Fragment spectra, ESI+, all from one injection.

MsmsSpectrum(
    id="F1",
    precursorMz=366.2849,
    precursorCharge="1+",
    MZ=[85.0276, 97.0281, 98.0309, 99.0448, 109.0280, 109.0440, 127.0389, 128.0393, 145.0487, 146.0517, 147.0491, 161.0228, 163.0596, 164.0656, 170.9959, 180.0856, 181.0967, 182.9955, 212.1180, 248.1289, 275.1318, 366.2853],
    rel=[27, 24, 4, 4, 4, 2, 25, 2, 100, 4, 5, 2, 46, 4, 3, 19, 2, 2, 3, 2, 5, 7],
    ann=["C4H5O2+", "C5H5O2+", "", "C5H7O2+", "", "", "C6H7O3+", "", "C6H9O4+", "", "", "", "C6H11O5+", "", "", "C6H14NO5+ (C12H26O lost)", "", "", "", "", "", "C18H40NO6+ precursor"]
)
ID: Ion C18H40NO6+, likely [M+NH4]+ of C18H36O6; structure open. Retention 325 s.
Possible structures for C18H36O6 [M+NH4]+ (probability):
Lauryl glucoside, CCCCCCCCCCCCOC1OC(CO)C(O)C(O)C1O, p=0.38
2-dodecan-4-yloxy-6-(hydroxymethyl)oxane-3,4,5-triol, CCCCCCCCC(CCC)OC1OC(CO)C(O)C(O)C1O, p=0.04
not listed, p=0.58

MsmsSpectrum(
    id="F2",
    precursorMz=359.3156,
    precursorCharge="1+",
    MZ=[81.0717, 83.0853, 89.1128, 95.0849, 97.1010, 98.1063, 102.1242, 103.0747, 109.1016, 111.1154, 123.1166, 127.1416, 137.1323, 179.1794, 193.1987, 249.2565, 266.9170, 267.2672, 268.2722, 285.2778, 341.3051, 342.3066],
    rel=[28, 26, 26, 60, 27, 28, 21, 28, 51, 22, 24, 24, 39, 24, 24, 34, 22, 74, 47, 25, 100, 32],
    ann=["", "C6H11+", "", "C7H11+", "C7H13+", "", "", "C5H11O2+", "C8H13+", "C8H15+", "C9H15+", "", "C10H17+", "C13H23+ (C8H20O4 lost)", "", "C18H33+ (C3H10O4 lost)", "", "C18H35O+ (C3H8O3 lost)", "", "C18H37O2+ (C3H6O2 lost)", "C21H41O3+ (H2O lost)", ""]
)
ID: Composition C21H43O4+; not identified further. Retention 486 s.

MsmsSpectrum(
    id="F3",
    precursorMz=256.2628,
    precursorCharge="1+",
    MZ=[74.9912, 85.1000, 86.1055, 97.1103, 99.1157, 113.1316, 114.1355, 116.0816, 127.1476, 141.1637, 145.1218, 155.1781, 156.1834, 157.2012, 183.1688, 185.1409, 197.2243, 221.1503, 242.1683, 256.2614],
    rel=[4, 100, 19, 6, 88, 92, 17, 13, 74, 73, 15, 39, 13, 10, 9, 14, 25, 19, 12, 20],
    ann=["", "C6H13+ (C10H21NO lost)", "", "", "C7H15+ (C9H19NO lost)", "C8H17+ (C8H17NO lost)", "", "", "C9H19+ (C7H15NO lost)", "C10H21+ (C6H13NO lost)", "", "C11H23+ (C5H11NO lost)", "", "", "", "", "", "", "", "C16H34NO+ precursor"]
)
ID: Composition C16H34NO+; not identified further. Retention 456 s.

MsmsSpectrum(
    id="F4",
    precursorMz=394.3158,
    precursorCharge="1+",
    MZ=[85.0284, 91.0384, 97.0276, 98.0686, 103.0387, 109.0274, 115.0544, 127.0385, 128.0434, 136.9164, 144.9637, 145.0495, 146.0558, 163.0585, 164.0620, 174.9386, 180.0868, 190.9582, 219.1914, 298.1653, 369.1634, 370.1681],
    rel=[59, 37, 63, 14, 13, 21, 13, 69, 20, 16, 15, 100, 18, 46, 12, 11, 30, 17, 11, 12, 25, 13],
    ann=["C4H5O2+", "C3H7O3+", "C5H5O2+", "", "C4H7O3+", "C6H5O2+", "C9H7+", "C6H7O3+", "", "", "", "C6H9O4+", "", "C6H11O5+", "", "", "C6H14NO5+", "", "", "", "", ""]
)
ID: Composition C20H44NO6+; not identified further. Another ion of the same compound would help confirm this. Retention 364 s.

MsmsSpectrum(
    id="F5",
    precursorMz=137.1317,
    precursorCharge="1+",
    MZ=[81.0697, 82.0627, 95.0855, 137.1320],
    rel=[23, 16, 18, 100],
    ann=["C6H9+ (C4H8 lost)", "", "C7H11+ (C3H6 lost)", "C10H17+ precursor"]
)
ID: Composition C10H17+; not identified further. Retention 296 s.

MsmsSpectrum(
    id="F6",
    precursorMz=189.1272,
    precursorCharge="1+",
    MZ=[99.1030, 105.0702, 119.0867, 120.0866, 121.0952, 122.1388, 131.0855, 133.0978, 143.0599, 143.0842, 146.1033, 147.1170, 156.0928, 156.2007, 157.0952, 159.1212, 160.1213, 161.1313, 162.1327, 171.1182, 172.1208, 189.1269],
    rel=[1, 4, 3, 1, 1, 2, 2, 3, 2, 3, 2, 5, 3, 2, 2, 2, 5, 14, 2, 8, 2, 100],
    ann=["", "C8H9+ (C5H8O lost)", "C9H11+ (C4H6O lost)", "", "", "", "C10H11+ (C3H6O lost)", "", "", "C11H11+ (C2H6O lost)", "", "C11H15+ (C2H2O lost)", "", "", "", "", "", "C12H17+ (CO lost)", "", "C13H15+ (H2O lost)", "", "C13H17O+ precursor"]
)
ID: Composition C13H17O+; not identified further. Retention 436 s.

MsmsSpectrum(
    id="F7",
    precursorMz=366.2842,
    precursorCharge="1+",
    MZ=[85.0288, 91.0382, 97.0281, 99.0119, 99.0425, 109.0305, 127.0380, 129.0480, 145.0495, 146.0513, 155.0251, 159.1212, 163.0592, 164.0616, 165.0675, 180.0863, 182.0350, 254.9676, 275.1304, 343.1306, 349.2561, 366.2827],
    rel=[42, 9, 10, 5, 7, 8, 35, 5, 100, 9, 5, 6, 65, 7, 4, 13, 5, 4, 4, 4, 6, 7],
    ann=["C4H5O2+", "C3H7O3+", "C5H5O2+", "", "C5H7O2+", "", "C6H7O3+", "", "C6H9O4+", "", "", "", "C6H11O5+", "", "", "C6H14NO5+ (C12H26O lost)", "", "", "", "", "C18H37O6+ (NH3 lost)", "C18H40NO6+ precursor"]
)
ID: Ion C18H40NO6+, likely [M+NH4]+ of C18H36O6; structure open. Retention 324 s.
Possible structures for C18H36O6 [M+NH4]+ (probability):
Lauryl glucoside, CCCCCCCCCCCCOC1OC(CO)C(O)C(O)C1O, p=0.38
2-dodecan-4-yloxy-6-(hydroxymethyl)oxane-3,4,5-triol, CCCCCCCCC(CCC)OC1OC(CO)C(O)C(O)C1O, p=0.04
not listed, p=0.58

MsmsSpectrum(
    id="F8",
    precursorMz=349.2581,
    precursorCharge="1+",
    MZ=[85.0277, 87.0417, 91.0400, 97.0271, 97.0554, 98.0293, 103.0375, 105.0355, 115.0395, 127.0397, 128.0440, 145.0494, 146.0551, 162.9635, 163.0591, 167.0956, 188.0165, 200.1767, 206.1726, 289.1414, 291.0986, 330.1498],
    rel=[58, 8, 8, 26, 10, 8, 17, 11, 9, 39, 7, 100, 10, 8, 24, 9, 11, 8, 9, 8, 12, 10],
    ann=["C4H5O2+", "", "C3H7O3+", "C5H5O2+", "", "", "C4H7O3+", "", "C5H7O3+", "C6H7O3+", "", "C6H9O4+", "", "", "C6H11O5+ (C12H26O lost)", "", "", "", "", "", "", ""]
)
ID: Ion C18H37O6+, likely [M+H]+ of C18H36O6; structure open. Retention 341 s.
Possible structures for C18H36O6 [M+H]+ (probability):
Lauryl glucoside, CCCCCCCCCCCCOC1OC(CO)C(O)C(O)C1O, p=0.46
2-dodecan-2-yloxy-6-(hydroxymethyl)oxane-3,4,5-triol, CCCCCCCCCCC(C)OC1OC(CO)C(O)C(O)C1O, p=0.04
2-[(1R)-1,2-dihydroxyethyl]-5-dodecoxyoxolane-3,4-diol, CCCCCCCCCCCCOC1OC(C(O)CO)C(O)C1O, p=0.04
not listed, p=0.46

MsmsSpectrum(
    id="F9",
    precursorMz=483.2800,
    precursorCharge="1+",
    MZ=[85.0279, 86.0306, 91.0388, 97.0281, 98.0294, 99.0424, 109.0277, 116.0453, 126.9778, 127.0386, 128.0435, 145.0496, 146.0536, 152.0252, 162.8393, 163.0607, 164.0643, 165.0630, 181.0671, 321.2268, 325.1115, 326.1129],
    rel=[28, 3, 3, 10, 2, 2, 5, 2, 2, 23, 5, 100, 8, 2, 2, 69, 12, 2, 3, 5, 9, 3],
    ann=["C4H5O2+", "", "", "C5H5O2+", "", "", "C6H5O2+", "", "", "C6H7O3+", "", "C6H9O4+", "", "", "", "C6H11O5+", "", "", "", "C16H33O6+ (C6H10O5 lost)", "C12H21O10+ (C10H22O lost)", ""]
)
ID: Ion C22H43O11+, likely [M+H]+ of C22H42O11; structure open. Retention 283 s.

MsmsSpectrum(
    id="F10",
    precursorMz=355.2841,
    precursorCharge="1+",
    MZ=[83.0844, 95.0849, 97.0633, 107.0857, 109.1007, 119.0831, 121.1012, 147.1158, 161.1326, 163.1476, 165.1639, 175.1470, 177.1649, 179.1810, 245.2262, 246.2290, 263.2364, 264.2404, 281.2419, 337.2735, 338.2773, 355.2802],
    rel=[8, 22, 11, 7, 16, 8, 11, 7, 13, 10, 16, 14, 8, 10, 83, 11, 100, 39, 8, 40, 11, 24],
    ann=["C6H11+", "C7H11+", "C6H9O+", "C8H11+", "C8H13+", "", "C9H13+", "C11H15+", "C12H17+ (C9H22O4 lost)", "C12H19+ (C9H20O4 lost)", "C12H21+ (C9H18O4 lost)", "C13H19+ (C8H20O4 lost)", "C13H21+ (C8H18O4 lost)", "", "C18H29+ (C3H10O4 lost)", "", "C18H31O+ (C3H8O3 lost)", "", "", "C21H37O3+ (H2O lost)", "", "C21H39O4+ precursor"]
)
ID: Tentative: MG 18:2 (C21H38O4, [M+H]+). The chain is known only by its carbons and double bonds. Retention 431 s.

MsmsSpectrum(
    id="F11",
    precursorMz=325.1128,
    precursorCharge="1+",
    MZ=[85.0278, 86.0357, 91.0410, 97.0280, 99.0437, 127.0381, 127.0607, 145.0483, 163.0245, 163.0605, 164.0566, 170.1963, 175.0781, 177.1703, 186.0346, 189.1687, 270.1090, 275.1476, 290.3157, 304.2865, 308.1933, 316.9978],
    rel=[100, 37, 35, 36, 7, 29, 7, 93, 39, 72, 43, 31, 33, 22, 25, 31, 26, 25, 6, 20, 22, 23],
    ann=["C4H5O2+", "", "", "C5H5O2+", "C5H7O2+", "C6H7O3+ (C6H14O7 lost)", "", "C6H9O4+ (C6H12O6 lost)", "C5H7O6+ (C7H14O4 lost)", "C6H11O5+ (C6H10O5 lost)", "", "", "", "", "", "", "", "", "", "", "", ""]
)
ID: Composition C12H21O10+; not identified further. Retention 342 s.

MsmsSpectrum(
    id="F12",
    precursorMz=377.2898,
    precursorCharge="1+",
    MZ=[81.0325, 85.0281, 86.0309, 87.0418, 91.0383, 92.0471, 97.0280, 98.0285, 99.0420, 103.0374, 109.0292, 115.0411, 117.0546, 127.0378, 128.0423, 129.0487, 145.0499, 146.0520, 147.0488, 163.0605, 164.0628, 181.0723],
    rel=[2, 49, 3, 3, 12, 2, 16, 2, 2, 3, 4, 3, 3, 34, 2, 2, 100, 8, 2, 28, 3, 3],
    ann=["", "C4H5O2+", "", "", "C3H7O3+", "", "C5H5O2+", "", "", "", "C6H5O2+", "", "", "C6H7O3+", "", "", "C6H9O4+", "", "", "C6H11O5+", "", ""]
)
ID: Ion C20H41O6+, likely [M+H]+ of C20H40O6; structure open. Retention 367 s.
Possible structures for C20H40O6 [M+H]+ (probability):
2-(hydroxymethyl)-6-tetradecoxyoxane-3,4,5-triol, CCCCCCCCCCCCCCOC1OC(CO)C(O)C(O)C1O, p=0.50
2-[(1R)-1,2-dihydroxyethyl]-5-tetradecoxyoxolane-3,4-diol, CCCCCCCCCCCCCCOC1OC(C(O)CO)C(O)C1O, p=0.04
not listed, p=0.46

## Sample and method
Organism listed for the study: Homo sapiens
Acquired on: maXis
Preparation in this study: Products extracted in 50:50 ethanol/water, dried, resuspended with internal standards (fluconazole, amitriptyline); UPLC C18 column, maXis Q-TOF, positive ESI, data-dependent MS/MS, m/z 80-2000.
Method: UPLC-Q-TOF maXis positive mode
Material: personal beauty product
Dataset: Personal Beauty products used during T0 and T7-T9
